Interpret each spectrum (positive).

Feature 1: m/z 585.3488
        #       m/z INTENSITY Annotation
        1   89.0585      0.08 C4H9O2+
        2  133.0835      0.09
        3  197.1175      0.09 C11H17O3+
        4  215.1271      1.00 C11H19O4+
        5  216.1310      0.10
        6  259.1546      0.10 C13H23O5+
        7  391.2337      0.06 C19H35O8+
        8  567.3375      0.20 C27H51O12+ (loss of H2O)
        9  568.3345      0.12
       10  585.3460      0.11 C27H53O13+ precursor
What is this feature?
Likely formula C27H52O13 ([M+H]+, ion C27H53O13+). (p = 0.93). tR 3.9 min.
Possible structures for C27H52O13 [M+H]+ (probability): O=C(O)CCCCCCCC(=O)OCCOCCOCCOCCOCCOCCOCCOCCOCCO (in silico): 0.17; O=C(CCCCCCCC(=O)OCCOCCOCCOCCOCCO)OCCOCCOCCOCCO (in silico): 0.04; none of these: 0.79

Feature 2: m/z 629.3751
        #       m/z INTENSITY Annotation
        1   89.0578      0.07
        2  177.1124      0.11 C8H17O4+
        3  215.1276      1.00 C11H19O4+
        4  216.1297      0.10
        5  259.1541      0.23 C13H23O5+
        6  303.1794      0.10 C15H27O6+
        7  611.3655      0.22 C29H55O13+ (loss of H2O)
        8  612.3802      0.12
        9  613.3858      0.07
       10  629.3658      0.17 C29H57O14+ precursor
Annotation?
Likely formula C29H56O14 ([M+H]+, ion C29H57O14+). (p = 0.93). tR 3.9 min.
Possible structures for C29H56O14 [M+H]+ (probability): O=C(O)CCCCCCCC(=O)OCCOCCOCCOCCOCCOCCOCCOCCOCCOCCO (in silico): 0.20; none of these: 0.80

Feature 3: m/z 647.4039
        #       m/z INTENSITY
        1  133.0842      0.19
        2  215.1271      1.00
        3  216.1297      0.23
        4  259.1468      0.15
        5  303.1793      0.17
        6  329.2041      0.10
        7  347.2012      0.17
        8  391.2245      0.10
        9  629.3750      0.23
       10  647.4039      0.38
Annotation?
Unknown. tR 3.9 min.

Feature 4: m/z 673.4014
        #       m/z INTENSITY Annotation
        1   89.0598      0.13 C4H9O2+
        2  133.0865      0.11 C6H13O3+
        3  197.1162      0.06 C11H17O3+
        4  215.1261      1.00 C11H19O4+
        5  216.1355      0.07
        6  259.1518      0.13 C13H23O5+
        7  303.1821      0.12
        8  391.2383      0.07
        9  655.3900      0.28 C31H59O14+ (loss of H2O)
       10  656.3931      0.10
What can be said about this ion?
Likely formula C31H60O15 ([M+H]+, ion C31H61O15+). (p = 0.96). tR 4.0 min.
Possible structures for C31H60O15 [M+H]+ (probability): O=C(O)CCCCCCCC(=O)OCCOCCOCCOCCOCCOCCOCCOCCOCCOCCOCCO (in silico): 0.22; none of these: 0.78

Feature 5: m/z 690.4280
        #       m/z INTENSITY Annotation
        1   89.0598      0.08 C4H9O2+
        2  133.0839      0.11
        3  197.1149      0.07
        4  215.1261      1.00 C11H19O4+
        5  216.1305      0.12
        6  241.1413      0.09
        7  259.1522      0.20 C13H23O5+
        8  303.1808      0.16 C15H27O6+
        9  673.3914      0.11
       10  690.4282      0.79 C31H64NO15+ precursor
Annotation?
Likely formula C31H60O15 ([M+NH4]+, ion C31H64NO15+). (p = 0.94). tR 4.0 min.
Possible structures for C31H60O15 [M+NH4]+ (probability): O=C(O)CCCCCCCC(=O)OCCOCCOCCOCCOCCOCCOCCOCCOCCOCCOCCO (in silico): 0.20; none of these: 0.80

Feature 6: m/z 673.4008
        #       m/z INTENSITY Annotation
        1   89.0581      0.11
        2  177.1102      0.08
        3  197.1166      0.08 C11H17O3+
        4  215.1263      1.00 C11H19O4+
        5  216.1310      0.13
        6  259.1521      0.10 C13H23O5+
        7  303.1805      0.14 C15H27O6+
        8  347.2060      0.06 C17H31O7+
        9  655.3932      0.22
       10  673.3994      0.14 C31H61O15+ precursor
Best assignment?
Likely formula C31H60O15 ([M+H]+, ion C31H61O15+). (p = 0.96). tR 4.0 min.
Possible structures for C31H60O15 [M+H]+ (probability): O=C(O)CCCCCCCC(=O)OCCOCCOCCOCCOCCOCCOCCOCCOCCOCCOCCO (in silico): 0.22; none of these: 0.78

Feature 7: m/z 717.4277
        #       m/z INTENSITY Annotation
        1   89.0590      0.16 C4H9O2+
        2  133.0852      0.09 C6H13O3+
        3  197.1175      0.11 C11H17O3+
        4  215.1263      1.00 C11H19O4+
        5  216.1316      0.10
        6  259.1512      0.24
        7  303.1802      0.09 C15H27O6+
        8  699.4112      0.25 C33H63O15+ (loss of H2O)
        9  700.4144      0.12
       10  717.4311      0.26 C33H65O16+ precursor
What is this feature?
Likely formula C33H64O16 ([M+H]+, ion C33H65O16+). (p = 0.95). tR 4.0 min.
Possible structures for C33H64O16 [M+H]+ (probability): O=C(O)CCCCCCCC(=O)OCCOCCOCCOCCOCCOCCOCCOCCOCCOCCOCCOCCO (in silico): 0.21; none of these: 0.79

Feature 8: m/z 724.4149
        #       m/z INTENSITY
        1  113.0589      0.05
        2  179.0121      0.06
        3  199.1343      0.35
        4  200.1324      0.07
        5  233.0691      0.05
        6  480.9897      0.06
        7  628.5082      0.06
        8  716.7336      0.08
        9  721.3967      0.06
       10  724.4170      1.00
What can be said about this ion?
No annotation. tR 4.2 min.

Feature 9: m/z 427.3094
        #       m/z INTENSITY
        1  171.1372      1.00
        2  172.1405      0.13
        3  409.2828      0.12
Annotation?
No confident match or formula. tR 4.9 min.

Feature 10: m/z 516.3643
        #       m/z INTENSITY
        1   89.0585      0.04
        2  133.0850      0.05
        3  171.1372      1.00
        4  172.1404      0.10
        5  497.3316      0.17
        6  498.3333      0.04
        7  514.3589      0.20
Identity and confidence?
Unassigned. tR 4.9 min.

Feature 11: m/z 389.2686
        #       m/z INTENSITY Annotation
        1  145.0992      0.09
        2  147.1169      0.17 C11H15+
        3  199.1464      0.06
        4  213.1624      0.06 C16H21+
        5  325.2519      0.47 C23H33O+ (loss of CH2O2 + H2O)
        6  326.2548      0.10
        7  353.2483      0.21 C24H33O2+ (loss of 2 H2O)
        8  371.2572      1.00 C24H35O3+ (loss of H2O)
        9  372.2599      0.27
       10  389.2713      0.10 C24H37O4+ precursor
What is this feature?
Ion formula C24H37O4+; adduct and structure open. Class: Steroids and steroid derivatives. (p = 1.00). tR 5.1 min.

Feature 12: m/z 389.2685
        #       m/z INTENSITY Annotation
        1  145.1000      0.07 C11H13+
        2  147.1162      0.17 C11H15+
        3  199.1478      0.06 C15H19+
        4  213.1632      0.07 C16H21+
        5  325.2524      0.42 C23H33O+ (loss of CH2O2 + H2O)
        6  326.2546      0.09
        7  353.2459      0.21 C24H33O2+ (loss of 2 H2O)
        8  371.2576      1.00 C24H35O3+ (loss of H2O)
        9  372.2610      0.25
       10  389.2693      0.11 C24H37O4+ precursor
Which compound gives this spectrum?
Ion formula C24H37O4+; adduct and structure open. Class: Steroids and steroid derivatives. (p = 1.00). tR 5.1 min.

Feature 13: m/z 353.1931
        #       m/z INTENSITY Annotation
        1   81.0663      0.08
        2   95.0839      0.08
        3  109.1011      0.06  C8H13+
        4  199.1710      0.06
        5  230.1896      0.04
        6  293.1704      0.31 C15H26NaO4+ (loss of C2H4O2)
        7  294.1715      0.06
        8  313.1802      0.06
        9  313.2827      0.06
       10  353.1913      1.00 C17H30NaO6+ precursor
Best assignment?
Ion formula C17H30NaO6+; adduct and structure open. (p = 0.92). tR 5.6 min.

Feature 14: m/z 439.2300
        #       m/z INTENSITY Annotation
        1   93.0686      0.03   C7H9+
        2  121.0998      0.04
        3  122.1030      0.03
        4  177.1635      0.10 C13H21+
        5  319.1883      0.11
        6  378.2340      0.03
        7  379.2099      0.11
        8  437.2101      0.03
        9  437.2489      0.04
       10  439.2305      1.00 C21H36NaO8+ precursor
Which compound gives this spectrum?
Likely formula C21H36O8 ([M+Na]+, ion C21H36NaO8+). Class: Carboxylic acids and derivatives. (p = 0.91). tR 5.7 min.

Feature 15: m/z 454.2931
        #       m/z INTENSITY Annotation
        1  216.0655      0.03
        2  257.2479      0.11 C16H33O2+
        3  282.2867      0.03
        4  313.2736      1.00 C19H37O3+
        5  314.2764      0.21
        6  371.1619      0.04
        7  392.2065      0.04
        8  454.2943      0.04 C21H45NO7P+ precursor
What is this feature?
LPE 16:0, C21H44NO7P, [M+H]+; lysophosphatidylethanolamine by its class-specific fragments. tR 5.7 min.

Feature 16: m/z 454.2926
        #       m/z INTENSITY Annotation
        1  216.0620      0.08 C5H15NO6P+
        2  282.2802      0.11 C18H36NO+
        3  283.2785      0.04
        4  313.2739      1.00 C19H37O3+
        5  314.2776      0.17
        6  393.2397      0.11 C19H38O6P+ (loss of C2H7NO)
        7  436.2802      0.24 C21H43NO6P+ (loss of H2O)
        8  437.2856      0.05
        9  454.2918      0.54 C21H45NO7P+ precursor
What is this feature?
[M+H]+ of LPE 16:0, C21H44NO7P (rule-based lipid annotation). tR 5.8 min.

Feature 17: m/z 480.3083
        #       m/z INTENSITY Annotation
        1  198.0472      0.09
        2  227.1992      0.08 C14H27O2+
        3  265.2561      0.10
        4  321.3006      0.07
        5  339.2898      1.00 C21H39O3+
        6  340.2933      0.34
        7  419.2436      0.07
        8  462.2911      0.19
        9  463.3313      0.10
       10  480.3069      0.82 C23H47NO7P+ precursor
Identity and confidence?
LPE 18:1, C23H46NO7P, [M+H]+; lysophosphatidylethanolamine by its class-specific fragments. tR 5.9 min.

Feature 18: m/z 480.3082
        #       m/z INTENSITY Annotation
        1  142.0260      0.10 C2H9NO4P+
        2  308.2844      0.13
        3  339.2898      1.00 C21H39O3+
        4  340.2922      0.31
        5  415.1751      0.10
        6  419.2471      0.19
        7  433.1645      0.09
        8  462.2872      0.18
        9  464.3069      0.09
       10  480.3035      0.60 C23H47NO7P+ precursor
What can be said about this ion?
Lipid: LPE 18:1 (C23H46NO7P, [M+H]+). tR 6.0 min.

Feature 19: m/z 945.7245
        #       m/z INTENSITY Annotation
        1  189.1637      0.30 C14H21+
        2  203.1786      0.45 C15H23+
        3  205.1583      0.39 C14H21O+
        4  207.1736      0.22 C14H23O+
        5  409.3466      1.00 C29H45O+
        6  410.3505      0.32
        7  427.3563      0.34 C29H47O2+
        8  437.3417      0.26 C30H45O2+
        9  455.3510      0.25 C30H47O3+
       10  473.3636      0.24 C30H49O4+
Annotation?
Ion formula C60H97O8+; adduct and structure open. Class: Prenol lipids. (p = 0.97). tR 6.0 min.
Possible structures for C30H48O4 [2M+H]+ (probability): Maslinic acid, CC1(C)CCC2(C(=O)O)CCC3(C)C(=CCC4C5(C)CC(O)C(O)C(C)(C)C5CCC43C)C2C1: 0.30; Corosolic acid, CC1CCC2(C(=O)O)CCC3(C)C(=CCC4C5(C)CC(O)C(O)C(C)(C)C5CCC43C)C2C1C: 0.24; none of these: 0.46

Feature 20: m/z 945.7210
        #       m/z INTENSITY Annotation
        1  189.1632      0.24 C14H21+
        2  203.1783      0.35 C15H23+
        3  205.1584      0.28 C14H21O+
        4  207.1732      0.35 C14H23O+
        5  409.3469      1.00 C29H45O+
        6  410.3495      0.27
        7  427.3560      0.37 C29H47O2+
        8  437.3420      0.26 C30H45O2+
        9  455.3520      0.38 C30H47O3+
       10  473.3614      0.39 C30H49O4+
Which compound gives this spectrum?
Ion formula C60H97O8+; adduct and structure open. Class: Prenol lipids. (p = 0.97). tR 6.1 min.

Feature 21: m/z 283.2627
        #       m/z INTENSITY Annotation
        1   83.0844      0.38  C6H11+
        2   85.0995      0.31
        3   97.1000      0.41  C7H13+
        4  121.1003      0.28  C9H13+
        5  135.1151      0.39
        6  149.1312      0.33 C11H17+
        7  153.1266      0.36 C10H17O+
        8  177.1632      0.29
        9  247.2420      1.00 C18H31+ (loss of 2 H2O)
       10  265.2520      0.90 C18H33O+ (loss of H2O)
Annotation?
Ion formula C18H35O2+; adduct and structure open. (p = 1.00). tR 6.4 min.

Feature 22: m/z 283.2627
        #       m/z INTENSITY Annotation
        1   83.0845      0.41  C6H11+
        2   85.1007      0.37  C6H13+
        3   97.1002      0.43  C7H13+
        4  121.0993      0.33
        5  135.1158      0.30 C10H15+
        6  139.1113      0.44 C9H15O+
        7  149.1318      0.28 C11H17+
        8  153.1263      0.34 C10H17O+
        9  247.2407      0.87 C18H31+ (loss of 2 H2O)
       10  265.2522      1.00 C18H33O+ (loss of H2O)
Which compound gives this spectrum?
Ion formula C18H35O2+; adduct and structure open. (p = 1.00). tR 6.5 min.

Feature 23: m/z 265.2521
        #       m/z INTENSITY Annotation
        1   81.0696      0.15   C6H9+
        2   95.0844      0.28  C7H11+
        3   97.1005      0.15  C7H13+
        4  109.1014      0.17  C8H13+
        5  111.1165      0.12  C8H15+
        6  121.1000      0.18  C9H13+
        7  163.1472      0.17 C12H19+
        8  247.2401      0.44 C18H31+ (loss of H2O)
        9  248.2465      0.20
       10  265.2534      1.00 C18H33O+ precursor
Identity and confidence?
Ion formula C18H33O+; adduct and structure open. (p = 1.00). tR 6.5 min.

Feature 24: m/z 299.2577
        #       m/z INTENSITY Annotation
        1   81.0686      0.12
        2   83.0847      0.10  C6H11+
        3   97.0998      0.14
        4  123.1157      0.12  C9H15+
        5  141.1264      0.34 C9H17O+
        6  245.2251      0.17 C18H29+ (loss of 3 H2O)
        7  253.2512      0.20 C17H33O+ (loss of CH2O2)
        8  263.2380      0.19 C18H31O+ (loss of 2 H2O)
        9  281.2474      0.30 C18H33O2+ (loss of H2O)
       10  299.2580      1.00 C18H35O3+ precursor
Which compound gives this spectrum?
Ion formula C18H35O3+; adduct and structure open. Class: Fatty Acyls. (p = 1.00). tR 6.6 min.

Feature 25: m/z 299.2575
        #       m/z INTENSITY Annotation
        1   95.0843      0.14  C7H11+
        2   97.1017      0.10  C7H13+
        3  111.1153      0.12
        4  123.1174      0.09  C9H15+
        5  141.1268      0.30 C9H17O+
        6  245.2259      0.14 C18H29+ (loss of 3 H2O)
        7  253.2513      0.21 C17H33O+ (loss of CH2O2)
        8  263.2361      0.22 C18H31O+ (loss of 2 H2O)
        9  281.2462      0.25 C18H33O2+ (loss of H2O)
       10  299.2561      1.00 C18H35O3+ precursor
Best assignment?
Ion formula C18H35O3+; adduct and structure open. (p = 1.00). tR 6.6 min.

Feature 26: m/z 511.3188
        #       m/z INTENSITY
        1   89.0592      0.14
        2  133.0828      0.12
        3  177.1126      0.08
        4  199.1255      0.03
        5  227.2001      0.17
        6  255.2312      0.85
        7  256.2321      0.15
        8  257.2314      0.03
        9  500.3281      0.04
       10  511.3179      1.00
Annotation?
Unassigned. tR 6.7 min.

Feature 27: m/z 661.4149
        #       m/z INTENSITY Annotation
        1  255.2303      0.01 C16H31O2+
        2  256.2356      0.01
        3  393.2122      0.01 C18H33O9+
        4  407.1902      0.02
        5  451.2062      0.02
        6  603.4097      0.09
        7  604.4123      0.03
        8  605.4202      0.01 C30H62NaO10+ (loss of C2O2)
        9  617.3790      0.01
       10  661.4143      1.00 C32H62NaO12+ precursor
What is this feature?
Likely formula C32H62O12 ([M+Na]+, ion C32H62NaO12+). (p = 0.93). tR 6.9 min.
Possible structures for C32H62O12 [M+Na]+ (probability): CCCCCCCCCCCCCC(=O)OCCOCCOCCOCCOCCOCCOCCOCCOCC(=O)O (in silico): 0.23; none of these: 0.77

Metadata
Organism or sample type: Homo sapiens
Mass spectrometer: maXis
Study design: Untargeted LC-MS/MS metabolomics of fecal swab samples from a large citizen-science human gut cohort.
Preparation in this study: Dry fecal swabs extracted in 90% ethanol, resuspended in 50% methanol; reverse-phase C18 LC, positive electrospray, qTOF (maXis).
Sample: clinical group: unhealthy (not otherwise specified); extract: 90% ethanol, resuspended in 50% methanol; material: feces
Dataset: AmericanGut3K dataset
